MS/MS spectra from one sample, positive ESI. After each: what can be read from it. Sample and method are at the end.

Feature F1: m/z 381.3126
Main peaks (25-100%): 363.3010 [C22H39N2O2+] 381.3128 [precursor]. Other peaks (0-25%): 135.0812 145.0983 149.0958 149.1331 151.0750 [C9H11O2+] 152.0761 163.0755 [C10H11O2+] 163.1087 164.0753 168.1031 173.0943 175.1130 201.1271 215.1325 247.2035 257.1926 275.2024 276.2056 292.2279 [C18H30NO2+] 293.2301 345.2078 346.2756 [C22H36NO2+] 347.2647 347.2892 348.2924 364.3033 365.3122 375.2073 379.2997.
Tentative composition C22H41N2O3+. Estimated probability 0.82. RT = 5.6 min

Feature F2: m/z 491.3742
Main peaks (25-100%): 397.3102 [C27H41O2+] 455.3526 [C30H47O3+] 473.3631 [C30H49O4+] 474.3663. Other peaks (0-25%): 121.1013 [C9H13+] 123.1178 [C9H15+] 131.0842 [C10H11+] 133.1006 [C10H13+] 145.0998 [C11H13+] 147.1190 159.1168 [C12H15+] 161.1310 [C12H17+] 173.1328 [C13H17+] 175.1494 [C13H19+] 187.1483 [C14H19+] 189.1660 199.1489 [C15H19+] 201.1639 [C15H21+] 205.1565 207.1759 [C14H23O+] 215.1821 217.1596 [C15H21O+] 231.1776 357.2787 [C24H37O2+] 379.3045 398.3140 419.3316 [C30H43O+] 435.3265 437.3400 [C30H45O2+] 438.3468 453.3381 456.3569 471.3427 475.3737 489.3203 491.3758 [precursor].
The ion is C30H51O5+. Estimated probability 1.00. RT = 5.8 min

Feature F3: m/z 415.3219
Main peaks (25-100%): 397.3112 [C27H41O2+] 413.2679 415.3193 [precursor]. Other peaks (0-25%): 77.0033 119.0851 [C9H11+] 121.0960 130.0644 133.0992 141.0847 142.0799 145.1025 147.1124 149.1204 157.1022 [C12H13+] 159.1186 171.1131 187.1500 193.1425 199.1553 203.1511 213.1683 215.1818 227.1808 [C17H23+] 241.1933 [C18H25+] 289.2160 [C19H29O2+] 355.2664 357.2778 [C24H37O2+] 358.2941 367.0674 372.2808 375.2010 382.2841 391.7988 398.3162 401.2310 404.7367.
The ion is C27H43O3+. Class: Steroids and steroid derivatives. Estimated probability 1.00. RT = 5.9 min

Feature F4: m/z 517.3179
Main peaks (25-100%): 435.2922 [C29H39O3+] 453.2986 [C29H41O4+] 471.3113 [C29H43O5+] 481.2973 [C30H41O5+] 499.3080 [C30H43O6+] 500.3105 517.3140. Other peaks (0-25%): 119.0834 121.1005 [C9H13+] 123.0792 [C8H11O+] 131.0860 [C10H11+] 133.0997 [C10H13+] 135.1154 [C10H15+] 145.1006 [C11H13+] 159.1156 [C12H15+] 163.1510 173.1332 [C13H17+] 175.1504 187.1467 [C14H19+] 191.1419 [C13H19O+] 203.1433 [C14H19O+] 205.1598 [C14H21O+] 215.1473 221.1578 234.1626 237.1513 371.2204 [C23H31O4+] 407.2947 [C28H39O2+] 425.3054 [C28H41O3+] 454.3023 455.3314 472.3145 473.3190 482.3020 501.3158 515.3076.
Likely formula C30H44O7 ([M+H]+, ion C30H45O7+). Estimated probability 0.92. RT = 5.7 min

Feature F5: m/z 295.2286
Main peaks (25-100%): 277.2181 [C18H29O2+] 295.2285 [precursor]. Other peaks (0-25%): 76.0247 79.0511 81.0667 85.0660 [C5H9O+] 91.0524 93.0683 95.0830 96.0504 97.0629 107.0862 [C8H11+] 109.1044 121.1004 [C9H13+] 122.0954 125.0944 133.0492 133.1011 [C10H13+] 135.1164 [C10H15+] 137.0979 146.1055 148.1156 149.0993 149.1304 151.1180 152.0530 159.1167 [C12H15+] 161.1370 165.1307 171.1133 173.1333 175.1474 [C13H19+] 235.1706 [C15H23O2+] 259.2047 [C18H27O+] 260.2156 277.1666.
The ion is C18H31O3+. Estimated probability 1.00. RT = 5.9 min

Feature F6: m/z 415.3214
Main peaks (25-100%): 397.3092 [C27H41O2+] 398.3124 413.2640 415.3196 [precursor]. Other peaks (0-25%): 95.0839 109.0964 119.0787 121.1021 [C9H13+] 131.0428 145.1026 147.1152 151.1108 [C10H15O+] 157.1008 [C12H13+] 159.1184 161.1357 162.1286 163.1555 171.1163 [C13H15+] 175.0526 185.1308 [C14H17+] 203.1538 213.1796 214.1671 215.1803 [C16H23+] 227.1782 [C17H23+] 235.2172 255.2087 [C19H27+] 272.2026 289.2072 303.2343 324.2348 353.1787 357.2794 [C24H37O2+] 357.3180 395.3287 413.3316.
The ion is C27H43O3+. Estimated probability 0.99. RT = 5.9 min

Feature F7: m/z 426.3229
Main peaks (25-100%): 355.2646 [C24H35O2+] 373.2758 [C24H37O3+] 426.3223 [precursor]. Other peaks (0-25%): 119.0854 [C9H11+] 133.1031 135.1155 [C10H15+] 145.1016 [C11H13+] 159.1159 [C12H15+] 171.1198 173.1289 199.1508 213.1672 227.1837 245.1543 254.2015 261.1856 337.2505 [C24H33O+] 356.2677 374.2781 391.2845 [C24H39O4+] 392.2900.
[M+NH4]+, C24H40O5, CC(CCC(=O)O)C1CCC2C3C(O)CC4CC(O)CCC4(C)C3CC(O)C12C, cholic acid [level 2]. RT = 5.7 min

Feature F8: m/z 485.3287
Main peaks (25-100%): 235.1705 [C15H23O2+] 439.3209 [C29H43O3+] 449.3069 [C30H41O3+] 467.3188 [C30H43O4+] 485.3267 [precursor]. Other peaks (0-25%): 95.0860 [C7H11+] 119.0847 [C9H11+] 133.1009 [C10H13+] 145.1012 [C11H13+] 147.1189 159.1175 [C12H15+] 161.1327 [C12H17+] 163.1517 173.1349 174.1335 175.1136 175.1526 185.1330 [C14H17+] 187.1510 189.1618 201.1634 [C15H21+] 203.1459 219.1377 [C14H19O2+] 225.1612 229.1646 233.1584 233.1890 [C16H25O+] 287.2029 403.3022 [C29H39O+] 421.3135 422.3114 440.3186 450.3002 453.3338 467.2519 468.3245.
The ion is C30H45O5+. Estimated probability 1.00. RT = 5.8 min

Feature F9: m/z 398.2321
Main peaks (25-100%): 257.2112 [C15H29O3+] 258.2181 398.2302 [precursor]. Other peaks (0-25%): 83.0471 123.0852 143.0871 145.0443 147.1167 [C11H15+] 149.0990 155.0018 169.1016 [C13H13+] 187.1490 [C14H19+] 199.1316 [C11H19O3+] 201.1293 203.1745 213.1681 227.1202 257.1753 [C14H25O4+] 268.1146 273.1554 276.1730 [C13H27NO3P+] 291.2401 294.2715 302.1850 337.1752 [C15H30O6P+] 378.2946 380.2273 380.2880 381.2333 381.2809 381.7444 389.6533 395.7899 396.2320 396.2787 396.7039.
Lipid: LPE 12:0 (C17H36NO7P, [M+H]+). RT = 5.9 min

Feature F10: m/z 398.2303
Main peaks (25-100%): 257.2119 [C15H29O3+] 398.2334 [precursor]. Other peaks (0-25%): 95.0846 [C7H11+] 104.0778 113.9976 119.0875 127.1123 [C8H15O+] 149.1428 155.0069 183.1155 183.1796 217.1321 226.2206 227.1885 246.1677 247.1346 256.1400 258.2151 272.2148 299.2772 301.1935 [C16H30O3P+] 302.3463 331.1998 337.1775 [C15H30O6P+] 347.1507 363.2989 378.2634 380.2205 [C17H35NO6P+] 381.2292 381.3086 382.1705 383.3387 396.1726 396.2322 396.2701 396.3177.
lysophosphatidylethanolamine; LPE 12:0; C17H36NO7P; [M+H]+. RT = 5.8 min

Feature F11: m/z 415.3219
Main peaks (25-100%): 397.3130 [C27H41O2+] 415.3204 [precursor]. Other peaks (0-25%): 97.1027 119.0845 [C9H11+] 131.0885 133.1012 [C10H13+] 145.1012 [C11H13+] 147.1168 [C11H15+] 149.1408 155.0863 [C12H11+] 163.0740 165.1284 [C11H17O+] 171.1210 184.1183 185.1362 188.1432 199.1557 213.1607 231.1732 [C16H23O+] 239.1820 241.1950 [C18H25+] 255.2115 [C19H27+] 287.2061 290.0405 301.2227 303.2327 [C20H31O2+] 333.2035 341.2565 357.2787 [C24H37O2+] 358.2823 395.2978 398.3155 412.7520 413.2632 413.3025 413.3425.
The ion is C27H43O3+. Class: Steroids and steroid derivatives. Estimated probability 1.00. RT = 5.9 min

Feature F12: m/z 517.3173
Main peaks (25-100%): 173.1332 [C13H17+] 175.1497 187.1498 407.2966 435.2913 [C29H39O3+] 453.3004 [C29H41O4+] 471.3156 481.2912 [C30H41O5+] 499.3077 [C30H43O6+] 517.3188 [precursor]. Other peaks (0-25%): 95.0855 [C7H11+] 119.0855 [C9H11+] 121.1008 [C9H13+] 133.1001 [C10H13+] 135.1175 [C10H15+] 145.1035 147.1161 [C11H15+] 161.1325 [C12H17+] 189.1295 191.1401 199.1501 201.1621 [C15H21+] 213.1651 [C16H21+] 215.1467 217.1610 219.1409 231.1376 [C15H19O2+] 233.1516 [C15H21O2+] 237.1488 [C14H21O3+] 371.2209 [C23H31O4+] 409.3054 417.2858 [C22H41O7+] 425.3081 [C28H41O3+] 454.3022 463.2877 [C30H39O4+] 500.3060.
Likely formula C30H44O7 ([M+H]+, ion C30H45O7+). Estimated probability 0.92. RT = 5.7 min

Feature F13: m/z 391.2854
Main peaks (25-100%): 327.2699 [C23H35O+] 355.2627 [C24H35O2+] 356.2692 373.2738 [C24H37O3+] 391.2828 [precursor]. Other peaks (0-25%): 119.0843 [C9H11+] 133.1007 [C10H13+] 135.1166 [C10H15+] 137.0579 147.1120 149.1326 [C11H17+] 151.1108 [C10H15O+] 159.1176 [C12H15+] 161.1313 [C12H17+] 163.1111 [C11H15O+] 173.1344 174.1324 183.1210 185.1326 [C14H17+] 189.1660 195.1301 199.1440 215.1784 [C16H23+] 219.1398 235.1529 239.1165 240.1879 249.1918 309.2581 [C23H33+] 328.2709 337.2535 [C24H33O+] 353.2485 371.2570 372.2689 374.2744 389.2657.
The ion is C24H39O4+. Class: Steroids and steroid derivatives. Estimated probability 1.00. RT = 6.0 min

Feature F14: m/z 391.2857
Main peaks (25-100%): 355.2644 [C24H35O2+] 356.2685 373.2715 [C24H37O3+]. Other peaks (0-25%): 123.1152 133.0999 [C10H13+] 147.1104 158.1109 159.1181 [C12H15+] 161.1320 [C12H17+] 163.1503 181.1247 192.0400 197.1324 [C15H17+] 199.1505 205.1280 211.1473 [C16H19+] 213.1250 213.1649 [C16H21+] 277.2556 279.2011 279.2431 309.2611 322.1661 335.2447 350.1013 353.2487 354.2404 357.2803 359.2807 371.2549 372.2936 374.2792 376.2270 389.2757 389.7759 391.2860 [precursor].
The ion is C24H39O4+. Class: Steroids and steroid derivatives. Estimated probability 0.99. RT = 5.7 min

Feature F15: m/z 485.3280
Main peaks (25-100%): 95.0846 [C7H11+] 145.1004 [C11H13+] 175.1496 187.1483 [C14H19+] 203.1806 [C15H23+] 219.1358 233.1548 [C15H21O2+] 421.3113 [C29H41O2+] 467.3172 [C30H43O4+] 469.3286 485.3253 [precursor]. Other peaks (0-25%): 109.0985 121.1019 [C9H13+] 131.0842 [C10H11+] 139.1100 149.1327 [C11H17+] 159.1155 [C12H15+] 161.1340 163.1520 173.1315 [C13H17+] 191.1428 [C13H19O+] 201.1639 [C15H21+] 211.1489 [C16H19+] 215.1827 219.1761 221.1561 235.1749 247.1750 405.3183 [C29H41O+] 441.3476 449.2993 468.3199 470.3338 482.2946 482.7810 483.3293.
The ion is C30H45O5+. Estimated probability 0.99. RT = 5.7 min

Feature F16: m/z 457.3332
Main peaks (25-100%): 161.1338 171.1175 [C13H15+] 175.1482 [C13H19+] 177.1645 [C13H21+] 187.1500 189.1643 [C14H21+] 201.1651 [C15H21+] 203.1806 [C15H23+] 207.1761 233.1528 [C15H21O2+] 291.1982 439.3237 [C29H43O3+] 455.3582 457.3311 [precursor]. Other peaks (0-25%): 95.0848 [C7H11+] 119.0858 [C9H11+] 133.1003 [C10H13+] 143.0860 [C11H11+] 145.0981 147.1182 159.1182 163.1493 [C12H19+] 165.1293 185.1340 193.1594 [C13H21O+] 215.1791 [C16H23+] 217.1598 [C15H21O+] 221.1894 [C15H25O+] 231.1733 [C16H23O+] 245.1609 249.1505 393.3133 [C28H41O+] 421.3126 [C29H41O2+] 427.3215 [C28H43O3+] 437.3376 440.3222.
The ion is C29H45O4+. Estimated probability 0.90. RT = 5.8 min.
Chance of each structure for C29H44O4 [M+H]+: 30-Norhederagenin, C=C1CCC2(C(=O)O)CCC3(C)C(=CCC4C5(C)CCC(O)C(C)(CO)C5CCC43C)C2C1: 16%; something else: 84%

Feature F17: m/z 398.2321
Main peaks (25-100%): 257.2123 [C15H29O3+] 398.2333 [precursor]. Other peaks (0-25%): 86.0947 105.0678 137.1379 145.1014 155.0101 [C3H8O5P+] 166.1637 172.0902 177.1321 183.1775 199.0665 201.1477 216.0677 226.2195 227.1713 227.2217 239.1962 244.1136 258.2162 260.2335 303.2365 308.9957 316.1182 318.1898 321.2556 337.1798 [C15H30O6P+] 337.6547 344.2156 365.6864 379.1701 380.2200 [C17H35NO6P+] 380.3106 381.2238 382.3122 396.2775.
Fragments are those of a lysophosphatidylethanolamine. Mass fits LPE 12:0, C17H36NO7P, as [M+H]+. RT = 5.8 min

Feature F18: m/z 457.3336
Main peaks (25-100%): 439.3206 [C29H43O3+] 457.3321 [precursor]. Other peaks (0-25%): 121.0986 131.0853 [C10H11+] 133.1017 [C10H13+] 135.0837 143.0852 [C11H11+] 145.1018 [C11H13+] 159.1167 [C12H15+] 161.1362 163.1479 [C12H19+] 171.1131 173.1330 [C13H17+] 175.1142 175.1457 185.1323 [C14H17+] 187.1491 [C14H19+] 189.1651 [C14H21+] 193.1612 201.1678 217.1236 [C14H17O2+] 227.1895 233.1559 233.1949 234.1579 235.1730 259.1708 [C17H23O2+] 327.2339 [C22H31O2+] 331.1822 393.3125 [C28H41O+] 421.3107 [C29H41O2+] 422.3228 437.3496 440.3247 455.2771 455.3218.
The ion is C29H45O4+. Estimated probability 0.95. RT = 5.7 min

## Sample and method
Organism: Mus musculus
MS platform: maXis
Preparation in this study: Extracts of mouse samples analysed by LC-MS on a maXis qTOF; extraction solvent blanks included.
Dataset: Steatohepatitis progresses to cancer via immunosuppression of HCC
